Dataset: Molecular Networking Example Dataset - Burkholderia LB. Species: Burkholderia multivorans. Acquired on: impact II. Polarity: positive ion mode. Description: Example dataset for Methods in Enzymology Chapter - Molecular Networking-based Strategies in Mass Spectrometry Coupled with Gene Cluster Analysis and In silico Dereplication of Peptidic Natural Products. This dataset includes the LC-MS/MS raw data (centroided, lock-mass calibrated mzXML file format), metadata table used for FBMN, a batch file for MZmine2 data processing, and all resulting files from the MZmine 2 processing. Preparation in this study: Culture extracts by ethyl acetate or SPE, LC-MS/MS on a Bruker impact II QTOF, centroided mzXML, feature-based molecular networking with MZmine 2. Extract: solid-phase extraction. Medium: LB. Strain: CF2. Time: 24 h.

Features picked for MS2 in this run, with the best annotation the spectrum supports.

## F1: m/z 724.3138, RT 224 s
strong (>30%): 185.091 [C8H13N2O3+] 217.081 [C8H13N2O5+] 724.312 [C31H46N7O13+ precursor]
medium (5-30%): 70.065 [C4H8N+] 120.080 [C8H10N+] 141.102 [C7H13N2O+] 157.097 [C7H13N2O2+] 167.081 [C8H11N2O2+] 169.096 [C8H13N2O2+] 189.086 [C7H13N2O4+] 207.112 [C11H15N2O2+] 235.107 [C12H15N2O3+] 253.118 256.128 [C11H18N3O4+] 288.119 314.149 [C17H20N3O3+] 332.160 437.201
weak (<5%): 171.076 [C7H11N2O3+] 238.118 [C11H16N3O3+] 322.138 619.273 [C28H39N6O10+]
Assignment: C31H46N7O13+; most likely C31H45N7O13 as [M+H]+. No structure assigned.

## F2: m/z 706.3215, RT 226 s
strong (>30%): 331.161 [C13H23N4O6+] 428.214 [C18H30N5O7+] 706.321 [C32H48N7O9S+ precursor]
medium (5-30%): 70.065 [C4H8N+] 101.070 [C4H9N2O+] 126.054 [C6H8NO2+] 195.113 [C10H15N2O2+] 217.082 226.118 [C10H16N3O3+] 234.108 [C8H16N3O5+] 251.121 [C13H19N2OS+] 279.116 314.135 323.172
weak (<5%): 206.099 305.161
Assignment: C32H48N7O9S+; most likely C32H47N7O9S as [M+H]+. No structure assigned. Likely class: Polypeptides.
Possible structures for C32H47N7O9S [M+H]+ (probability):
- CSCCC(N)C(=O)NC(Cc1ccccc1)C(=O)N1CCCC1C(=O)N1CCCC1C(=O)NC(CCC(N)=O)C(=O)NC(CO)C(=O)O (in silico) (19%)
- none of these (81%)

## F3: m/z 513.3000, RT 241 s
strong (>30%): 229.154 [C11H21N2O3+] 285.155 [C12H21N4O4+]
medium (5-30%): 70.065 [C4H8N+] 72.081 [C4H10N+] 141.066 [C6H9N2O2+] 158.092 [C6H12N3O2+] 186.087 [C7H12N3O3+] 267.110
weak (<5%): 86.096 [C5H12N+] 110.071 129.101 203.102 513.301 [C23H41N6O7+ precursor]
Assignment: C23H41N6O7+; most likely C23H40N6O7 as [M+H]+. No structure assigned.
Possible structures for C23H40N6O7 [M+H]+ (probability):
- CCC(C)C(NC(=O)C1CCCN1C(=O)C(NC(=O)C(C)NC(=O)C(N)CC(N)=O)C(C)C)C(=O)O (in silico) (10%)
- CC(C)CC(NC(=O)C1CCCN1C(=O)C(NC(=O)C(C)NC(=O)C(N)CC(N)=O)C(C)C)C(=O)O (in silico) (4%)
- none of these (86%)

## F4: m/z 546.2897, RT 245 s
strong (>30%): 70.065 [C4H8N+] 136.076 [C8H10NO+] 183.149 [C10H19N2O+] 233.128 [C13H17N2O2+] 261.123 [C14H17N2O3+] 286.176 [C13H24N3O4+] 376.186 [C19H26N3O5+]
medium (5-30%): 72.081 [C4H10N+] 86.096 [C5H12N+] 116.070 [C5H10NO2+] 143.118 [C7H15N2O+] 189.123 [C8H17N2O3+] 211.144 [C11H19N2O2+] 300.191 [C14H26N3O4+] 431.229 [C22H31N4O5+] 546.292 [C27H40N5O7+ precursor]
weak (<5%): 217.124
Assignment: C27H40N5O7+; most likely C27H39N5O7 as [M+H]+. No structure assigned. Likely class: Polypeptides.

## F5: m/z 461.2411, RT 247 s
strong (>30%): 229.154 [C11H21N2O3+]
medium (5-30%): 70.065 [C4H8N+] 157.097 [C7H13N2O2+] 205.100 230.157
weak (<5%): 74.060 101.071 [C4H9N2O+] 104.053 110.071 113.071 183.149 223.155 233.095 251.150 461.243 [C20H37N4O6S+ precursor]
Assignment: Ion formula C20H37N4O6S+; adduct and structure open. Likely class: Carboxylic acids and derivatives.

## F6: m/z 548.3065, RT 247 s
strong (>30%): 183.149 [C10H19N2O+] 286.176 [C13H24N3O4+]
medium (5-30%): 70.065 [C4H8N+] 86.097 [C5H12N+] 136.075 [C8H10NO+] 189.124 [C8H17N2O3+] 211.144 [C11H19N2O2+] 235.143 [C13H19N2O2+] 548.307 [C27H42N5O7+ precursor]
weak (<5%): 116.070 233.128 263.138 376.186 473.275
Assignment: C27H42N5O7+; most likely C27H41N5O7 as [M+H]+. No structure assigned. Likely class: Polypeptides.
Possible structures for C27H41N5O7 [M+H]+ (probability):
- CC(C)CC(NC(=O)C1CCCN1C(=O)C(NC(=O)C(N)Cc1ccc(O)cc1)C(C)C)C(=O)NCC(=O)O (in silico) (7%)
- CCC(C)C(NC(=O)C1CCCN1C(=O)C(NC(=O)C(N)Cc1ccc(O)cc1)C(C)C)C(=O)NCC(=O)O (in silico) (4%)
- none of these (89%)

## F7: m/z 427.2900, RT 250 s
strong (>30%): 215.138 [C10H19N2O3+]
medium (5-30%): 70.065 [C4H8N+] 72.080 [C4H10N+] 86.096 [C5H12N+] 185.165 [C10H21N2O+] 216.142
weak (<5%): 169.133 213.159 [C11H21N2O2+] 229.153 328.222 427.291 [C21H39N4O5+ precursor]
Assignment: C21H39N4O5+; most likely C21H38N4O5 as [M+H]+. No structure assigned.
Possible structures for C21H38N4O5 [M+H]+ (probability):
- CC(C)CC(NC(=O)C(N)C(C)C)C(=O)N1CCCC1C(=O)NC(C(=O)O)C(C)C (15%)
- CCC(C)C(NC(=O)C(N)C(C)C)C(=O)N1CCCC1C(=O)NC(C(=O)O)C(C)C (in silico) (7%)
- none of these (78%)

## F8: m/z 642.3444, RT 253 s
strong (>30%): 70.065 [C4H8N+] 115.087 [C5H11N2O+] 198.124 [C9H16N3O2+] 226.119 [C10H16N3O3+] 472.240 [C20H34N5O8+] 642.346 [C28H48N7O10+ precursor]
medium (5-30%): 86.096 [C5H12N+] 118.086 [C5H12NO2+] 143.117 [C7H15N2O+] 183.148 [C10H19N2O+] 230.114 241.082 245.114 258.109 [C11H12N7O+] 355.162 357.178 375.187 [C15H27N4O7+] 413.241 525.266 640.366
weak (<5%): 171.113 211.145 [C11H19N2O2+]
Assignment: C28H48N7O10+; most likely C28H47N7O10 as [M+H]+. No structure assigned.

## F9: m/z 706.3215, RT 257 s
strong (>30%): 331.161 [C13H23N4O6+] 428.214 [C18H30N5O7+] 706.322 [C32H48N7O9S+ precursor]
medium (5-30%): 70.065 [C4H8N+] 126.055 [C6H8NO2+] 195.112 [C10H15N2O2+] 198.124 [C9H16N3O2+] 216.097 [C8H14N3O4+] 226.119 [C10H16N3O3+] 234.108 251.121 [C13H19N2OS+] 279.116 314.135 323.171 [C15H23N4O4+] 341.183
weak (<5%): 101.071 [C4H9N2O+] 167.118 206.100 244.129 295.177 305.160 376.170
Assignment: C32H48N7O9S+; most likely C32H47N7O9S as [M+H]+. No structure assigned. Likely class: Polypeptides.
Possible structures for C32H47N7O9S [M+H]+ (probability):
- CSCCC(N)C(=O)NC(Cc1ccccc1)C(=O)N1CCCC1C(=O)N1CCCC1C(=O)NC(CCC(N)=O)C(=O)NC(CO)C(=O)O (in silico) (19%)
- none of these (81%)

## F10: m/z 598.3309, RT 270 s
strong (>30%): 598.333 [C28H45N7NaO6+ precursor]
medium (5-30%): 388.196 455.275 501.281 [C25H37N6O5+]
weak (<5%): 70.065 [C4H8N+] 132.053 [C5H7N3Na+] 183.150 [C10H19N2O+] 251.137 [C11H20N2NaO3+] 348.189
Assignment: C28H45N7NaO6+; most likely C28H45N7O6 as [M+Na]+. No structure assigned.
Possible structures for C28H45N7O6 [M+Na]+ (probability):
- CC(C)CC(NC(=O)C1CCCN1C(=O)C(CC(C)C)NC(=O)C(N)Cc1cnc[nH]1)C(=O)N1CCCC1C(=O)O (30%)
- CCC(C)C(NC(=O)C1CCCN1C(=O)C(NC(=O)C(N)Cc1cnc[nH]1)C(C)CC)C(=O)N1CCCC1C(=O)O (in silico) (4%)
- none of these (66%)

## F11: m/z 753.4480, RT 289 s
strong (>30%): 229.154 [C11H21N2O3+] 244.128 [C10H18N3O4+] 753.447 [C35H61N8O10+ precursor]
medium (5-30%): 70.065 [C4H8N+] 86.096 [C5H12N+] 147.076 [C5H11N2O3+] 169.133 [C9H17N2O+] 173.128 [C8H17N2O2+] 184.107 [C8H14N3O2+] 197.128 [C10H17N2O2+] 201.123 [C9H17N2O3+] 212.102 [C9H14N3O3+] 227.102 261.122 [C14H17N2O3+] 263.139 [C14H19N2O3+] 314.207 326.170 338.207 344.183 411.260 440.249 751.362
Assignment: C35H61N8O10+; most likely C35H60N8O10 as [M+H]+. No structure assigned. Likely class: Polypeptides.

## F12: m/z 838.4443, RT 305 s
strong (>30%): 230.114 337.224 365.219 838.447 [C41H60N9O10+ precursor]
medium (5-30%): 70.065 [C4H8N+] 155.082 [C7H11N2O2+] 183.149 [C10H19N2O+] 217.134 [C13H17N2O+] 240.171 [C12H22N3O2+] 245.129 [C14H17N2O2+] 252.135 [C12H18N3O3+] 338.227 594.327
weak (<5%): 211.144 [C11H19N2O2+] 268.166 [C13H22N3O3+] 399.204 440.253 462.273 484.294 512.289 577.300 609.341
Assignment: C41H60N9O10+; most likely C41H59N9O10 as [M+H]+. No structure assigned. Likely class: Peptidomimetics.
Possible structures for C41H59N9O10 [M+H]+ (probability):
- CCC(C)C(NC(=O)C1CCCN1C(=O)CNC(=O)C1CCCN1C(=O)C(Cc1ccccc1)NC(=O)C1CCCN1)C(=O)N1CCCC1C(=O)NC(CC(N)=O)C(=O)O (52%)
- CC(C)CC(NC(=O)C1CCCN1C(=O)CNC(=O)C1CCCN1C(=O)C(Cc1ccccc1)NC(=O)C1CCCN1)C(=O)N1CCCC1C(=O)NC(CC(N)=O)C(=O)O (in silico) (5%)
- none of these (43%)

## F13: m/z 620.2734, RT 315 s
strong (>30%): 70.065 [C4H8N+] 217.134 [C13H17N2O+] 233.096 245.129 [C14H17N2O2+] 360.192 620.275 [C29H42N5O8S+ precursor]
medium (5-30%): 116.071 [C5H10NO2+] 120.081 [C8H10N+] 167.082 [C8H11N2O2+] 185.092 [C8H13N2O3+] 261.091 263.139 [C14H19N2O3+] 341.183 487.202 505.212 [C24H33N4O6S+] 602.264 [C29H40N5O7S+]
weak (<5%): 104.053 [C4H10NS+] 136.076 155.081 229.155 358.144 459.208
Assignment: C29H42N5O8S+; most likely C29H41N5O8S as [M+H]+. No structure assigned. Likely class: Polypeptides.
Possible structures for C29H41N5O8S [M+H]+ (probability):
- CSCCC(NC(=O)C(N)CCC(=O)O)C(=O)N1CCCC1C(=O)NC(Cc1ccccc1)C(=O)N1CCCC1C(=O)O (in silico) (23%)
- none of these (77%)

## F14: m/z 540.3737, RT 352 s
strong (>30%): 70.065 [C4H8N+] 215.139 [C10H19N2O3+] 244.129 [C10H18N3O4+]
medium (5-30%): 72.081 [C4H10N+] 86.097 [C5H12N+] 147.076 [C5H11N2O3+] 173.129 [C8H17N2O2+] 185.165 [C10H21N2O+] 198.124 [C9H16N3O2+] 213.160 [C11H21N2O2+] 226.118 [C10H16N3O3+] 229.155 [C11H21N2O3+] 328.223 [C16H30N3O4+] 540.375 [C27H50N5O6+ precursor]
weak (<5%): 116.070 [C5H10NO2+] 130.050
Assignment: C27H50N5O6+; most likely C27H49N5O6 as [M+H]+. No structure assigned. Likely class: Polypeptides.

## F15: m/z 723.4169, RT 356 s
strong (>30%): 110.071 [C5H8N3+] 223.156 [C11H19N4O+] 251.150 [C12H19N4O2+] 263.139 [C14H19N2O3+] 723.418 [C37H55N8O7+ precursor]
medium (5-30%): 70.065 [C4H8N+] 138.066 [C6H8N3O+] 183.149 [C10H19N2O+] 211.145 [C11H19N2O2+] 233.129 [C13H17N2O2+] 235.108 [C12H15N2O3+] 285.134 [C15H17N4O2+] 376.187 398.220
weak (<5%): 473.275
Assignment: C37H55N8O7+; most likely C37H54N8O7 as [M+H]+. No structure assigned.

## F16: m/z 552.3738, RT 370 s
strong (>30%): 70.065 [C4H8N+] 183.149 [C10H19N2O+] 211.144 [C11H19N2O2+] 229.155 [C11H21N2O3+] 230.114 [C9H16N3O4+] 552.376 [C28H50N5O6+ precursor]
medium (5-30%): 86.097 [C5H12N+] 136.076 [C8H10NO+] 155.082 [C7H11N2O2+] 184.153 217.133 [C13H17N2O+] 231.117 235.144 [C13H19N2O2+] 263.139 [C14H19N2O3+] 324.228 [C17H30N3O3+]
weak (<5%): 98.060 [C5H8NO+] 126.055 [C6H8NO2+] 213.088 245.129 [C14H17N2O2+] 337.224 342.239 [C17H32N3O4+] 365.219
Assignment: C28H50N5O6+; most likely C28H49N5O6 as [M+H]+. No structure assigned. Likely class: Carboxylic acids and derivatives.
Possible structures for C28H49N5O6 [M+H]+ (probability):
- CC(C)CC(N)C(=O)N1CCCC1C(=O)NC(CC(C)C)C(=O)N1CCCC1C(=O)NC(CC(C)C)C(=O)O (23%)
- CCC(C)C(N)C(=O)N1CCCC1C(=O)NC(C(=O)N1CCCC1C(=O)NC(C(=O)O)C(C)CC)C(C)CC (in silico) (8%)
- none of these (69%)

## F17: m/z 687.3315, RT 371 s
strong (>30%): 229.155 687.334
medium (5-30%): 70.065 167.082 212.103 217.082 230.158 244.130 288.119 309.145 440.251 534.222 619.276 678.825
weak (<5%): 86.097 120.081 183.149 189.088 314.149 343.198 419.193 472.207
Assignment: Unknown.

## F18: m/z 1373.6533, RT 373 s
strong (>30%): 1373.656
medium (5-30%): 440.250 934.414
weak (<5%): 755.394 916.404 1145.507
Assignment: No confident match or formula.

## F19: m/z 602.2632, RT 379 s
strong (>30%): 70.065 [C4H8N+] 116.071 [C5H10NO2+] 217.134 [C13H17N2O+] 360.192 487.201 [C24H31N4O5S+] 602.264 [C29H40N5O7S+ precursor]
medium (5-30%): 86.096 [C5H12N+] 120.081 [C8H10N+] 136.075 [C8H10NO+] 167.082 215.084 230.114 [C9H16N3O4+] 245.128 [C14H17N2O2+] 459.207
weak (<5%): 211.143 [C11H19N2O2+] 243.078
Assignment: C29H40N5O7S+; most likely C29H39N5O7S as [M+H]+. No structure assigned.
Possible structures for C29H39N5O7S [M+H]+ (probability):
- CSCCC(NC(=O)C1CCC(=O)N1)C(=O)N1CCCC1C(=O)NC(Cc1ccccc1)C(=O)N1CCCC1C(=O)O (in silico) (17%)
- none of these (83%)

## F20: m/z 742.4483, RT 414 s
strong (>30%): 155.081 [C7H11N2O2+] 183.149 [C10H19N2O+] 211.144 [C11H19N2O2+] 742.448 [C38H60N7O8+ precursor]
medium (5-30%): 70.065 [C4H8N+] 86.096 [C5H12N+] 127.086 [C6H11N2O+] 217.134 [C13H17N2O+] 229.155 [C11H21N2O3+] 231.169 [C11H23N2O3+] 233.129 [C13H17N2O2+] 245.127 284.139 [C16H18N3O2+] 302.148 [C16H20N3O3+] 324.228 [C17H30N3O3+] 371.208 399.201 441.307 [C22H41N4O5+] 484.293
weak (<5%): 223.145 261.123 [C14H17N2O3+]
Assignment: C38H60N7O8+; most likely C38H59N7O8 as [M+H]+. No structure assigned.
Possible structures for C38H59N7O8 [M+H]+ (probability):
- CCC(C)C(NC(=O)C(NC(=O)C1CCCN1C(=O)C(Cc1ccccc1)NC(=O)C1CCCN1C(=O)CN)C(C)CC)C(=O)NC(C(=O)O)C(C)C (48%)
- CCC(C)C(NC(=O)C1CCCN1C(=O)C(Cc1ccccc1)NC(=O)C1CCCN1C(=O)CN)C(=O)NC(CC(C)C)C(=O)NC(C(=O)O)C(C)C (12%)
- none of these (40%)

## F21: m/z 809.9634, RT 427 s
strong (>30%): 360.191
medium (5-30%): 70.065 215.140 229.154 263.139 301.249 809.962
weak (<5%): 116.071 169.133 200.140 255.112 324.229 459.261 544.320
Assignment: Not annotated.

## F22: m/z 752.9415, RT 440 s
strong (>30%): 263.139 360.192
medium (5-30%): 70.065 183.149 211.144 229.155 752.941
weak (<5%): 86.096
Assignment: No confident match or formula.

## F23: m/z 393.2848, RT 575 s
strong (>30%): 376.258 [C21H34N3O3+]
medium (5-30%): 209.128 [C11H17N2O2+] 275.175 [C16H23N2O2+] 292.201 [C16H26N3O2+] 302.185
weak (<5%): 218.127
Assignment: Ion formula C21H37N4O3+; adduct and structure open. Likely class: Benzene and substituted derivatives.

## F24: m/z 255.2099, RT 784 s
strong (>30%): 131.085 [C10H11+] 173.133 [C13H17+]
medium (5-30%): 143.086 [C11H11+] 185.133 [C14H17+] 255.210 [C19H27+ precursor]
weak (<5%): 117.070 [C9H9+]
Assignment: Ion formula C19H27+; adduct and structure open.

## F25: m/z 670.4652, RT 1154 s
strong (>30%): 119.085 [C9H11+]
medium (5-30%): 95.085 [C7H11+] 129.054 [C6H9O3+] 135.080 [C9H11O+] 385.296 [C22H41O5+] 501.358 [C31H49O5+] 519.368 [C31H51O6+] 653.440 [C40H61O7+]
weak (<5%): 85.101 [C6H13+]
Assignment: Ion formula probably C40H64NO7+.
